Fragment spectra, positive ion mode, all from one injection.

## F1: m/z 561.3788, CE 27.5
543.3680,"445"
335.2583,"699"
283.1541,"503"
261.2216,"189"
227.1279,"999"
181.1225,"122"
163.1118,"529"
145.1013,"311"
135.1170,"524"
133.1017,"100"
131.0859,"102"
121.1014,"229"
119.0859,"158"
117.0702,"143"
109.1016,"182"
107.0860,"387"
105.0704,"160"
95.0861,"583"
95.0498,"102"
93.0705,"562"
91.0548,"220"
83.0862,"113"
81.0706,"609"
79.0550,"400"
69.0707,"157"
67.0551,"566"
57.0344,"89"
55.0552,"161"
Ion formula C33H53O7+; adduct and structure open.
Peak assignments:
- 55.0552 C4H7+
- 57.0344 C3H5O+
- 67.0551 C5H7+
- 69.0707 C5H9+
- 79.0550 C6H7+
- 81.0706 C6H9+
- 83.0862 C6H11+
- 91.0548 C7H7+
- 93.0705 C7H9+
- 95.0498 C6H7O+
- 95.0861 C7H11+
- 105.0704 C8H9+
- 107.0860 C8H11+
- 109.1016 C8H13+
- 117.0702 C9H9+
- 119.0859 C9H11+
- 121.1014 C9H13+
- 131.0859 C10H11+
- 133.1017 C10H13+
- 135.1170 C10H15+
- 145.1013 C11H13+
- 163.1118 C11H15O+
- 181.1225 C11H17O2+
- 227.1279 C12H19O4+
- 261.2216 C18H29O+
- 283.1541 C15H23O5+
- 335.2583 C21H35O3+
- 543.3680 C33H51O6+ (loss of H2O)

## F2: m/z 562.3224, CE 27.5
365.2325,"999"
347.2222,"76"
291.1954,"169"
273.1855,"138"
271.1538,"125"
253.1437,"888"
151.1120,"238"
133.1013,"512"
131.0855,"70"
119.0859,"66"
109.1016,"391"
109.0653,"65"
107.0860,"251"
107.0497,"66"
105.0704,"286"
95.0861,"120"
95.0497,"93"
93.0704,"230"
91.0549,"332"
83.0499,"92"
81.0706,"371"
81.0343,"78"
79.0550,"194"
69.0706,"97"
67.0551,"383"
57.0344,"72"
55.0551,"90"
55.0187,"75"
C27H48NO11+; most likely C27H44O11 as [M+NH4]+. No structure assigned.
Peak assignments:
- 55.0187 C3H3O+
- 55.0551 C4H7+
- 57.0344 C3H5O+
- 67.0551 C5H7+
- 69.0706 C5H9+
- 79.0550 C6H7+
- 81.0343 C5H5O+
- 81.0706 C6H9+
- 83.0499 C5H7O+
- 91.0549 C7H7+
- 93.0704 C7H9+
- 95.0497 C6H7O+
- 95.0861 C7H11+
- 105.0704 C8H9+
- 107.0497 C7H7O+
- 107.0860 C8H11+
- 109.0653 C7H9O+
- 109.1016 C8H13+
- 119.0859 C9H11+
- 131.0855 C10H11+
- 133.1013 C10H13+
- 151.1120 C10H15O+
- 253.1437 C14H21O4+
- 271.1538 C14H23O5+
- 273.1855 C18H25O2+
- 291.1954 C18H27O3+
- 365.2325 C21H33O5+

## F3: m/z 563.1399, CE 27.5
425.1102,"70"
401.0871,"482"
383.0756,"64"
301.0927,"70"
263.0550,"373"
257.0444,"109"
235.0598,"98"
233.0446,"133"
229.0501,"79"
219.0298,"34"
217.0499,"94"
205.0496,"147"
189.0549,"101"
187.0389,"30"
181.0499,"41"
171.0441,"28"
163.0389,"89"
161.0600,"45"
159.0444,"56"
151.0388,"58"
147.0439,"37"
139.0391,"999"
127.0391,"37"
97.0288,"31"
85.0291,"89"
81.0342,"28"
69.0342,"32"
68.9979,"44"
C26H27O14+; most likely C26H26O14 as [M+H]+. No structure assigned.
Peak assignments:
- 68.9979 C3HO2+
- 85.0291 C4H5O2+
- 139.0391 C7H7O3+
- 151.0388 C8H7O3+
- 159.0444 C10H7O2+
- 161.0600 C10H9O2+
- 163.0389 C9H7O3+
- 181.0499 C9H9O4+
- 189.0549 C11H9O3+
- 205.0496 C11H9O4+
- 217.0499 C12H9O4+
- 229.0501 C13H9O4+
- 233.0446 C12H9O5+
- 235.0598 C12H11O5+
- 257.0444 C14H9O5+
- 263.0550 C13H11O6+
- 301.0927 C13H17O8+
- 401.0871 C20H17O9+
- 425.1102 C19H21O11+

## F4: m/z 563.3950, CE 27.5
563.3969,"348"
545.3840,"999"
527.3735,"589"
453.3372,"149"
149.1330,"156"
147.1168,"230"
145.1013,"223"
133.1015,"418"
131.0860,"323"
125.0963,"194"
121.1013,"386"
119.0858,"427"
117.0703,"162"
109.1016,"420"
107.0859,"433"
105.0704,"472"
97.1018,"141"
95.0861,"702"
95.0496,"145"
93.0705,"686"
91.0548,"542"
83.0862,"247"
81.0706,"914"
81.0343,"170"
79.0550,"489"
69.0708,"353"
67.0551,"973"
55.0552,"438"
Ion formula C33H55O7+; adduct and structure open.
Peak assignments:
- 55.0552 C4H7+
- 67.0551 C5H7+
- 69.0708 C5H9+
- 79.0550 C6H7+
- 81.0343 C5H5O+
- 81.0706 C6H9+
- 83.0862 C6H11+
- 91.0548 C7H7+
- 93.0705 C7H9+
- 95.0496 C6H7O+
- 95.0861 C7H11+
- 97.1018 C7H13+
- 105.0704 C8H9+
- 107.0859 C8H11+
- 109.1016 C8H13+
- 117.0703 C9H9+
- 119.0858 C9H11+
- 121.1013 C9H13+
- 125.0963 C8H13O+
- 131.0860 C10H11+
- 133.1015 C10H13+
- 145.1013 C11H13+
- 147.1168 C11H15+
- 149.1330 C11H17+
- 453.3372 C30H45O3+
- 527.3735 C33H51O5+ (loss of 2 H2O)
- 545.3840 C33H53O6+ (loss of H2O)
- 563.3969 precursor

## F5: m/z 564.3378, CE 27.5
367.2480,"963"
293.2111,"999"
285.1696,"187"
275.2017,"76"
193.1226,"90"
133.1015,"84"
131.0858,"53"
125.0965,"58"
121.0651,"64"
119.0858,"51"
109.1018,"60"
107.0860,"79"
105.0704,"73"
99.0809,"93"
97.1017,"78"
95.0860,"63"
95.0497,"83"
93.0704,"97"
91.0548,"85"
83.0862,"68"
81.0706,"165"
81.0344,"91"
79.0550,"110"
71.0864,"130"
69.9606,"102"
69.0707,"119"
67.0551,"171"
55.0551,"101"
C27H50NO11+; most likely C27H46O11 as [M+NH4]+. No structure assigned.
Peak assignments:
- 55.0551 C4H7+
- 67.0551 C5H7+
- 69.0707 C5H9+
- 71.0864 C5H11+
- 79.0550 C6H7+
- 81.0344 C5H5O+
- 81.0706 C6H9+
- 83.0862 C6H11+
- 91.0548 C7H7+
- 93.0704 C7H9+
- 95.0497 C6H7O+
- 95.0860 C7H11+
- 97.1017 C7H13+
- 99.0809 C6H11O+
- 105.0704 C8H9+
- 107.0860 C8H11+
- 109.1018 C8H13+
- 119.0858 C9H11+
- 121.0651 C8H9O+
- 125.0965 C8H13O+
- 131.0858 C10H11+
- 133.1015 C10H13+
- 193.1226 C12H17O2+
- 275.2017 C18H27O2+
- 285.1696 C15H25O5+
- 293.2111 C18H29O3+
- 367.2480 C21H35O5+

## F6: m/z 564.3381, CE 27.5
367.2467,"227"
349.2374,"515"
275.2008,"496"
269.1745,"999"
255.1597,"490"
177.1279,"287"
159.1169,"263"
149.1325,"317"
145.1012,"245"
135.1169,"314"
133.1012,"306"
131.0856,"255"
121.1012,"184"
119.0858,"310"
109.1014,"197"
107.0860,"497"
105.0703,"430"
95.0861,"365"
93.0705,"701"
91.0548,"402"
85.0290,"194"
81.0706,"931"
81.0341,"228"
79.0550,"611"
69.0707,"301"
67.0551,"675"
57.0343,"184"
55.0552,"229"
C27H50NO11+; most likely C27H46O11 as [M+NH4]+. No structure assigned.
Peak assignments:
- 55.0552 C4H7+
- 57.0343 C3H5O+
- 67.0551 C5H7+
- 69.0707 C5H9+
- 79.0550 C6H7+
- 81.0341 C5H5O+
- 81.0706 C6H9+
- 85.0290 C4H5O2+
- 91.0548 C7H7+
- 93.0705 C7H9+
- 95.0861 C7H11+
- 105.0703 C8H9+
- 107.0860 C8H11+
- 109.1014 C8H13+
- 119.0858 C9H11+
- 121.1012 C9H13+
- 131.0856 C10H11+
- 133.1012 C10H13+
- 135.1169 C10H15+
- 145.1012 C11H13+
- 149.1325 C11H17+
- 159.1169 C12H15+
- 177.1279 C12H17O+
- 255.1597 C14H23O4+
- 269.1745 C15H25O4+
- 275.2008 C18H27O2+

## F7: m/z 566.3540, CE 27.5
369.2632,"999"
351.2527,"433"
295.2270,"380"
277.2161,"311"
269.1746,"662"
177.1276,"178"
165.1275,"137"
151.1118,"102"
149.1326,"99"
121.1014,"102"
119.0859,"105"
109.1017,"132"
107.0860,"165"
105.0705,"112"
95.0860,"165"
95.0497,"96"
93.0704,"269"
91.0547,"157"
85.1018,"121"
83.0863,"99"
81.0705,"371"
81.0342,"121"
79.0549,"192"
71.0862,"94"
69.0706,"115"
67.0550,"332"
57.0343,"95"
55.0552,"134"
C27H52NO11+; most likely C27H48O11 as [M+NH4]+. No structure assigned.
Peak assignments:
- 55.0552 C4H7+
- 57.0343 C3H5O+
- 67.0550 C5H7+
- 69.0706 C5H9+
- 71.0862 C5H11+
- 79.0549 C6H7+
- 81.0342 C5H5O+
- 81.0705 C6H9+
- 83.0863 C6H11+
- 85.1018 C6H13+
- 91.0547 C7H7+
- 93.0704 C7H9+
- 95.0497 C6H7O+
- 95.0860 C7H11+
- 105.0705 C8H9+
- 107.0860 C8H11+
- 109.1017 C8H13+
- 119.0859 C9H11+
- 121.1014 C9H13+
- 149.1326 C11H17+
- 151.1118 C10H15O+
- 165.1275 C11H17O+
- 177.1276 C12H17O+
- 269.1746 C15H25O4+
- 277.2161 C18H29O2+
- 295.2270 C18H31O3+
- 369.2632 C21H37O5+

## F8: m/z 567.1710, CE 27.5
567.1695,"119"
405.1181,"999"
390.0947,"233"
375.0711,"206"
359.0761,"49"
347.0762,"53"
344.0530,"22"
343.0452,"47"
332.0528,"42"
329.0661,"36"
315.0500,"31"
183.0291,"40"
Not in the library, but it fragments like Centaurein (COc1ccc(-c2oc3cc(OC4OC(CO)C(O)C(O)C4O)c(OC)c(O)c3c(=O)c2OC)cc1O) offset by +44.0262 = +C2H4O. Ion C26H31O14+, neutral C26H30O14. The formula is firmer than the structure.
Peak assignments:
- 315.0500 C16H11O7+
- 329.0661 C17H13O7+
- 347.0762 C17H15O8+
- 359.0761 C18H15O8+
- 375.0711 C18H15O9+
- 390.0947 C19H18O9+•
- 405.1181 C20H21O9+
- 567.1695 precursor

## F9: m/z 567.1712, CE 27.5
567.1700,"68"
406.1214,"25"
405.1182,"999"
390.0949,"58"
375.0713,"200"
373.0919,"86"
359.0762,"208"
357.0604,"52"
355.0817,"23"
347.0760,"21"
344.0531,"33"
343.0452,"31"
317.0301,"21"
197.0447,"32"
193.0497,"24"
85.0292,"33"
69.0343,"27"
Ion formula C26H31O14+; adduct and structure open.
Peak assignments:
- 357.0604 C18H13O8+
- 359.0762 C18H15O8+
- 373.0919 C19H17O8+
- 375.0713 C18H15O9+
- 405.1182 C20H21O9+
- 567.1700 precursor

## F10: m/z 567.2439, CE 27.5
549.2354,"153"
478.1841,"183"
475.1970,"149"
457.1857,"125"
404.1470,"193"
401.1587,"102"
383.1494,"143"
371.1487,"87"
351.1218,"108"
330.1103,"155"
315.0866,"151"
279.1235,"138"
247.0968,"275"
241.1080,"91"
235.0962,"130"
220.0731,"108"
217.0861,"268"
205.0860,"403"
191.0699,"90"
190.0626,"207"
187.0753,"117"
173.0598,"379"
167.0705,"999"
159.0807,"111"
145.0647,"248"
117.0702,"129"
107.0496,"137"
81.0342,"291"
C28H39O12+; most likely C28H38O12 as [M+H]+. No structure assigned. Class: Furanoid lignans.
Possible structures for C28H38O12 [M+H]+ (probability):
- COc1cc(C2OCC3C(c4cc(OC)c(OC(CO)CO)c(OC)c4)OCC23)cc(OC)c1OC(CO)CO (in silico): 12%
- not listed: 88%
Peak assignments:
- 81.0342 C5H5O+
- 107.0496 C7H7O+
- 117.0702 C9H9+
- 145.0647 C10H9O+
- 159.0807 C11H11O+
- 167.0705 C9H11O3+
- 173.0598 C11H9O2+
- 187.0753 C12H11O2+
- 190.0626 C11H10O3+•
- 191.0699 C11H11O3+
- 205.0860 C12H13O3+
- 217.0861 C13H13O3+
- 220.0731 C12H12O4+•
- 235.0962 C13H15O4+
- 241.1080 C12H17O5+
- 247.0968 C14H15O4+
- 279.1235 C15H19O5+
- 315.0866 C17H15O6+
- 330.1103 C18H18O6+•
- 371.1487 C21H23O6+
- 404.1470 C21H24O8+•
- 457.1857 C25H29O8+
- 475.1970 C25H31O9+ (loss of C3H8O3)
- 478.1841 C24H30O10+•
- 549.2354 C28H37O11+ (loss of H2O)

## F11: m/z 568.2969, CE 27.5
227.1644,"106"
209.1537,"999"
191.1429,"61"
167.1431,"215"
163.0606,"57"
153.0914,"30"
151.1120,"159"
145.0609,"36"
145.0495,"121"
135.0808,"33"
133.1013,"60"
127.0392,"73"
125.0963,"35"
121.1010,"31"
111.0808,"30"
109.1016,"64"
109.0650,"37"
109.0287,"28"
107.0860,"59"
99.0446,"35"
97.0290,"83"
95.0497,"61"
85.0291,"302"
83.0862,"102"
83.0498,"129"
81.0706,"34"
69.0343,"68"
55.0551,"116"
C25H46NO13+; most likely C25H42O13 as [M+NH4]+. No structure assigned.
Peak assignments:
- 55.0551 C4H7+
- 69.0343 C4H5O+
- 83.0498 C5H7O+
- 83.0862 C6H11+
- 85.0291 C4H5O2+
- 95.0497 C6H7O+
- 97.0290 C5H5O2+
- 107.0860 C8H11+
- 109.1016 C8H13+
- 127.0392 C6H7O3+
- 133.1013 C10H13+
- 145.0495 C6H9O4+
- 151.1120 C10H15O+
- 163.0606 C6H11O5+
- 167.1431 C11H19O+
- 191.1429 C13H19O+
- 209.1537 C13H21O2+
- 227.1644 C13H23O3+

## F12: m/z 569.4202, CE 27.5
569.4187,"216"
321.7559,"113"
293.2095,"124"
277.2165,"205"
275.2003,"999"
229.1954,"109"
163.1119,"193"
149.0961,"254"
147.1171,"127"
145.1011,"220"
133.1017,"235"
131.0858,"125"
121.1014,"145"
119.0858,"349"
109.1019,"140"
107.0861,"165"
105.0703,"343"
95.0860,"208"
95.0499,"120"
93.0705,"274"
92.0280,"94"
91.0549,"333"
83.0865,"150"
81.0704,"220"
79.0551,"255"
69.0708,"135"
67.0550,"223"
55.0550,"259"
Ion formula C36H57O5+; adduct and structure open.
Peak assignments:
- 55.0550 C4H7+
- 67.0550 C5H7+
- 69.0708 C5H9+
- 79.0551 C6H7+
- 81.0704 C6H9+
- 83.0865 C6H11+
- 91.0549 C7H7+
- 93.0705 C7H9+
- 95.0499 C6H7O+
- 95.0860 C7H11+
- 105.0703 C8H9+
- 107.0861 C8H11+
- 109.1019 C8H13+
- 119.0858 C9H11+
- 121.1014 C9H13+
- 131.0858 C10H11+
- 133.1017 C10H13+
- 145.1011 C11H13+
- 147.1171 C11H15+
- 149.0961 C10H13O+
- 163.1119 C11H15O+
- 229.1954 C17H25+
- 275.2003 C18H27O2+
- 277.2165 C18H29O2+
- 569.4187 precursor

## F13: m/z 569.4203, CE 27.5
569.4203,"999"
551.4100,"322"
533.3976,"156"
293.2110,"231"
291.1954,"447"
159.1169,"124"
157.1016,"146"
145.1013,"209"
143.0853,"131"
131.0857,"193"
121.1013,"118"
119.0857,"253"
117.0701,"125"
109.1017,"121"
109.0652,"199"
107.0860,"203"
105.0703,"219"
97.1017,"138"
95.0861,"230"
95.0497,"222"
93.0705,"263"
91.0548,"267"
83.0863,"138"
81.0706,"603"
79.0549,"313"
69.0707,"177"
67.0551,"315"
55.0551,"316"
Ion formula C36H57O5+; adduct and structure open.
Peak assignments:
- 55.0551 C4H7+
- 67.0551 C5H7+
- 69.0707 C5H9+
- 79.0549 C6H7+
- 81.0706 C6H9+
- 83.0863 C6H11+
- 91.0548 C7H7+
- 93.0705 C7H9+
- 95.0497 C6H7O+
- 95.0861 C7H11+
- 97.1017 C7H13+
- 105.0703 C8H9+
- 107.0860 C8H11+
- 109.0652 C7H9O+
- 109.1017 C8H13+
- 117.0701 C9H9+
- 119.0857 C9H11+
- 121.1013 C9H13+
- 131.0857 C10H11+
- 143.0853 C11H11+
- 145.1013 C11H13+
- 157.1016 C12H13+
- 159.1169 C12H15+
- 291.1954 C18H27O3+
- 293.2110 C18H29O3+
- 551.4100 C36H55O4+ (loss of H2O)
- 569.4203 precursor

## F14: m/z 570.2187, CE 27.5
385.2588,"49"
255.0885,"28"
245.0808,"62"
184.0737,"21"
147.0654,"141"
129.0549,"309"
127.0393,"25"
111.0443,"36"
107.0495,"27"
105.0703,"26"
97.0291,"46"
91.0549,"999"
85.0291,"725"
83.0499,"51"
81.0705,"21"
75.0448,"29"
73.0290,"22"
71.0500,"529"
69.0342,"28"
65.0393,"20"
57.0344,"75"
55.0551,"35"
C26H36NO13+; most likely C26H32O13 as [M+NH4]+. No structure assigned.
Possible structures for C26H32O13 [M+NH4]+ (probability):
- benzyl 2-neohesperidosyloxy-6-hydroxybenzoate, CC1OC(OC2C(Oc3cccc(O)c3C(=O)OCc3ccccc3)OC(CO)C(O)C2O)C(O)C(O)C1O: 7%
- CC1OC(OCC2OC(Oc3ccc(C(=O)OCc4ccccc4)c(O)c3)C(O)C(O)C2O)C(O)C(O)C1O (in silico): 4%
- CC1OC(OC2C(O)C(CO)OC(Oc3cccc(O)c3C(=O)OCc3ccccc3)C2O)C(O)C(O)C1O: 3%
- CC1OC(OCC2OC(Oc3ccc(O)cc3C(=O)OCc3ccccc3)C(O)C(O)C2O)C(O)C(O)C1O (in silico): 3%
- not listed: 83%
Peak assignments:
- 57.0344 C3H5O+
- 71.0500 C4H7O+
- 83.0499 C5H7O+
- 85.0291 C4H5O2+
- 91.0549 C7H7+
- 97.0291 C5H5O2+
- 129.0549 C6H9O3+
- 147.0654 C6H11O4+
- 245.0808 C14H13O4+

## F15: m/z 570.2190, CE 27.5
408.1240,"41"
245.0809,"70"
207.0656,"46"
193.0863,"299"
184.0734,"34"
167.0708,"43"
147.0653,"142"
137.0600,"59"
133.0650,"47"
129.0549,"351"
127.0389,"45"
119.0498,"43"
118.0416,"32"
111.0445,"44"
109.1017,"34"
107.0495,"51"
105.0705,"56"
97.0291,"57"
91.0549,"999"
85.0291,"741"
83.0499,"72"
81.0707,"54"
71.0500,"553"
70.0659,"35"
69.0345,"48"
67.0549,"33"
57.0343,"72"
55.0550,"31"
C26H36NO13+; most likely C26H32O13 as [M+NH4]+. No structure assigned.
Possible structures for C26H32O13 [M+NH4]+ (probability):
- benzyl 2-neohesperidosyloxy-6-hydroxybenzoate, CC1OC(OC2C(Oc3cccc(O)c3C(=O)OCc3ccccc3)OC(CO)C(O)C2O)C(O)C(O)C1O: 7%
- CC1OC(OCC2OC(Oc3ccc(C(=O)OCc4ccccc4)c(O)c3)C(O)C(O)C2O)C(O)C(O)C1O (in silico): 4%
- CC1OC(OC2C(O)C(CO)OC(Oc3cccc(O)c3C(=O)OCc3ccccc3)C2O)C(O)C(O)C1O: 3%
- CC1OC(OCC2OC(Oc3ccc(O)cc3C(=O)OCc3ccccc3)C(O)C(O)C2O)C(O)C(O)C1O (in silico): 3%
- not listed: 83%
Peak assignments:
- 57.0343 C3H5O+
- 69.0345 C4H5O+
- 71.0500 C4H7O+
- 81.0707 C6H9+
- 83.0499 C5H7O+
- 85.0291 C4H5O2+
- 91.0549 C7H7+
- 97.0291 C5H5O2+
- 105.0705 C8H9+
- 107.0495 C7H7O+
- 111.0445 C6H7O2+
- 119.0498 C8H7O+
- 127.0389 C6H7O3+
- 129.0549 C6H9O3+
- 133.0650 C9H9O+
- 137.0600 C8H9O2+
- 147.0653 C6H11O4+
- 167.0708 C9H11O3+
- 193.0863 C11H13O3+
- 207.0656 C11H11O4+
- 245.0809 C14H13O4+

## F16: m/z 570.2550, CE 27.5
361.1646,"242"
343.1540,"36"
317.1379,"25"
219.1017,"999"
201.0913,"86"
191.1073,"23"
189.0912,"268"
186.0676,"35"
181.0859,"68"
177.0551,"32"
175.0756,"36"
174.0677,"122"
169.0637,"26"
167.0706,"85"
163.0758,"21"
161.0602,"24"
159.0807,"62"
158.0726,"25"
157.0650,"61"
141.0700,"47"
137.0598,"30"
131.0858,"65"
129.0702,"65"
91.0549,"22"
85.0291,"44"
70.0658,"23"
C27H40NO12+; most likely C27H36O12 as [M+NH4]+. No structure assigned.
Peak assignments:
- 85.0291 C4H5O2+
- 129.0702 C10H9+
- 131.0858 C10H11+
- 141.0700 C11H9+
- 157.0650 C11H9O+
- 159.0807 C11H11O+
- 167.0706 C9H11O3+
- 174.0677 C11H10O2+•
- 181.0859 C10H13O3+
- 189.0912 C12H13O2+
- 201.0913 C13H13O2+
- 219.1017 C13H15O3+
- 361.1646 C20H25O6+

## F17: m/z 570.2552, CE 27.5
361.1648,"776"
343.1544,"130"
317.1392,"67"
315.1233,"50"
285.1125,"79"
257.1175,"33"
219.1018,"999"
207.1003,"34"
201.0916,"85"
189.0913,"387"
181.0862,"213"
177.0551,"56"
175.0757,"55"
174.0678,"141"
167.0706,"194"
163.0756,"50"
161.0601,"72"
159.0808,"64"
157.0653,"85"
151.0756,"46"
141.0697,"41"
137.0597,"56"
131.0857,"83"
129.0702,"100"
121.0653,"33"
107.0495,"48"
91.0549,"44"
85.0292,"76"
C27H40NO12+; most likely C27H36O12 as [M+NH4]+. No structure assigned.
Peak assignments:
- 85.0292 C4H5O2+
- 91.0549 C7H7+
- 107.0495 C7H7O+
- 129.0702 C10H9+
- 131.0857 C10H11+
- 137.0597 C8H9O2+
- 141.0697 C11H9+
- 151.0756 C9H11O2+
- 157.0653 C11H9O+
- 159.0808 C11H11O+
- 161.0601 C10H9O2+
- 163.0756 C10H11O2+
- 167.0706 C9H11O3+
- 174.0678 C11H10O2+•
- 175.0757 C11H11O2+
- 177.0551 C10H9O3+
- 181.0862 C10H13O3+
- 189.0913 C12H13O2+
- 201.0916 C13H13O2+
- 219.1018 C13H15O3+
- 285.1125 C17H17O4+
- 315.1233 C18H19O5+
- 317.1392 C18H21O5+
- 343.1544 C20H23O5+
- 361.1648 C20H25O6+

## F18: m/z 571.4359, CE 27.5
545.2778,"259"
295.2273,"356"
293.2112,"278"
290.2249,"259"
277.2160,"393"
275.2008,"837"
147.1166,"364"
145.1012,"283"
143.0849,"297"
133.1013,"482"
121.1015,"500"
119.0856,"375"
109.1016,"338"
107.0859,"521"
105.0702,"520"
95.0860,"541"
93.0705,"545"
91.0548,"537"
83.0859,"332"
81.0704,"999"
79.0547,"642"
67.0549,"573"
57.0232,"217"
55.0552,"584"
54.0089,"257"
Best ion formula, uncertain: C36H59O5+.
Peak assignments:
- 55.0552 C4H7+
- 67.0549 C5H7+
- 79.0547 C6H7+
- 81.0704 C6H9+
- 83.0859 C6H11+
- 91.0548 C7H7+
- 93.0705 C7H9+
- 95.0860 C7H11+
- 105.0702 C8H9+
- 107.0859 C8H11+
- 109.1016 C8H13+
- 119.0856 C9H11+
- 121.1015 C9H13+
- 133.1013 C10H13+
- 143.0849 C11H11+
- 145.1012 C11H13+
- 147.1166 C11H15+
- 275.2008 C18H27O2+
- 277.2160 C18H29O2+
- 290.2249 C19H30O2+•
- 293.2112 C18H29O3+
- 295.2273 C18H31O3+

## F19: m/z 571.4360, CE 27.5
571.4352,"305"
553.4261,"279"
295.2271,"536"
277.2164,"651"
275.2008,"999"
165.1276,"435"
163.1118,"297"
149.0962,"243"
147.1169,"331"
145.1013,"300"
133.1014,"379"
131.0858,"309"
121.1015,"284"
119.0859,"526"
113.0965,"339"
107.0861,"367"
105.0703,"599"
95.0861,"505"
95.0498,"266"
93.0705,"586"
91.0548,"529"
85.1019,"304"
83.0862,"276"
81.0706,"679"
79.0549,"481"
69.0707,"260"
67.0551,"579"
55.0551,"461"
Best ion formula, uncertain: C36H59O5+.
Peak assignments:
- 55.0551 C4H7+
- 67.0551 C5H7+
- 69.0707 C5H9+
- 79.0549 C6H7+
- 81.0706 C6H9+
- 83.0862 C6H11+
- 85.1019 C6H13+
- 91.0548 C7H7+
- 93.0705 C7H9+
- 95.0498 C6H7O+
- 95.0861 C7H11+
- 105.0703 C8H9+
- 107.0861 C8H11+
- 113.0965 C7H13O+
- 119.0859 C9H11+
- 121.1015 C9H13+
- 131.0858 C10H11+
- 133.1014 C10H13+
- 145.1013 C11H13+
- 147.1169 C11H15+
- 149.0962 C10H13O+
- 163.1118 C11H15O+
- 165.1276 C11H17O+
- 275.2008 C18H27O2+
- 277.2164 C18H29O2+
- 295.2271 C18H31O3+
- 553.4261 C36H57O4+ (loss of H2O)
- 571.4352 precursor

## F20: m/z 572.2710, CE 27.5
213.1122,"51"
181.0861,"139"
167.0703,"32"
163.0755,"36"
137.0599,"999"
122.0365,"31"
C27H42NO12+; most likely C27H38O12 as [M+NH4]+. No structure assigned.
Possible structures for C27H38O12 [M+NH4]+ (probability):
- COc1cc(CC(CO)Oc2c(OC)cc(CCCO)cc2OC)ccc1OC1OC(CO)C(O)C(O)C1O (in silico): 15%
- COc1cc(CC(COC2OC(CO)C(O)C(O)C2O)Oc2c(OC)cc(CCCO)cc2OC)ccc1O (in silico): 3%
- not listed: 82%
Peak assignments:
- 137.0599 C8H9O2+
- 181.0861 C10H13O3+
- 213.1122 C11H17O4+

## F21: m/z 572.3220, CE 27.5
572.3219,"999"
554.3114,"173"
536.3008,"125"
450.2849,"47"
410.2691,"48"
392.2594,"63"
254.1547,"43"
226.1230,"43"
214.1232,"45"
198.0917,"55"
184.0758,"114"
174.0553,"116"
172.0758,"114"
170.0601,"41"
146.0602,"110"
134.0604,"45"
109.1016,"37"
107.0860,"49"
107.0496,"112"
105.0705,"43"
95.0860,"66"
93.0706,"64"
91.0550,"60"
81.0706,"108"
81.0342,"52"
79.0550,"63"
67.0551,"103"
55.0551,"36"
Precursor ion composition C32H46NO8+; no structure assigned.
Peak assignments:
- 55.0551 C4H7+
- 67.0551 C5H7+
- 79.0550 C6H7+
- 81.0342 C5H5O+
- 81.0706 C6H9+
- 91.0550 C7H7+
- 93.0706 C7H9+
- 95.0860 C7H11+
- 105.0705 C8H9+
- 107.0496 C7H7O+
- 107.0860 C8H11+
- 109.1016 C8H13+
- 134.0604 C8H8NO+
- 146.0602 C9H8NO+
- 170.0601 C11H8NO+
- 172.0758 C11H10NO+
- 174.0553 C10H8NO2+
- 184.0758 C12H10NO+
- 198.0917 C13H12NO+
- 214.1232 C14H16NO+
- 226.1230 C15H16NO+
- 254.1547 C17H20NO+
- 392.2594 C26H34NO2+
- 410.2691 C26H36NO3+
- 450.2849 C25H40NO6+
- 536.3008 C32H42NO6+ (loss of 2 H2O)
- 554.3114 C32H44NO7+ (loss of H2O)
- 572.3219 precursor

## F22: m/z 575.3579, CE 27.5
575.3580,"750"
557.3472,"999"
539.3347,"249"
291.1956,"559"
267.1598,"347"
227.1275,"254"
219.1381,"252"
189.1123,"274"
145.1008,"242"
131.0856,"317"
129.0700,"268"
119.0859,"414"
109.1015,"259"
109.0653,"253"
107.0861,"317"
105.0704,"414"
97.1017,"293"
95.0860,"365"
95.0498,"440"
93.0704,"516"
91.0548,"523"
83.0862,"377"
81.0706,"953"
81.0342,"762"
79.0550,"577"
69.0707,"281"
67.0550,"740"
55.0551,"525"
Ion formula C33H51O8+; adduct and structure open.
Peak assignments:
- 55.0551 C4H7+
- 67.0550 C5H7+
- 69.0707 C5H9+
- 79.0550 C6H7+
- 81.0342 C5H5O+
- 81.0706 C6H9+
- 83.0862 C6H11+
- 91.0548 C7H7+
- 93.0704 C7H9+
- 95.0498 C6H7O+
- 95.0860 C7H11+
- 97.1017 C7H13+
- 105.0704 C8H9+
- 107.0861 C8H11+
- 109.0653 C7H9O+
- 109.1015 C8H13+
- 119.0859 C9H11+
- 129.0700 C10H9+
- 131.0856 C10H11+
- 145.1008 C11H13+
- 189.1123 C9H17O4+
- 219.1381 C14H19O2+
- 227.1275 C12H19O4+
- 267.1598 C15H23O4+
- 291.1956 C18H27O3+
- 557.3472 C33H49O7+ (loss of H2O)
- 575.3580 precursor

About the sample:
Organism listed for the study: Macadamia ternifolia
Mass spectrometer: Q Exactive
Data set: Reference metabolome of Macadamia ternifolia, several tissues, redundant spectra removed
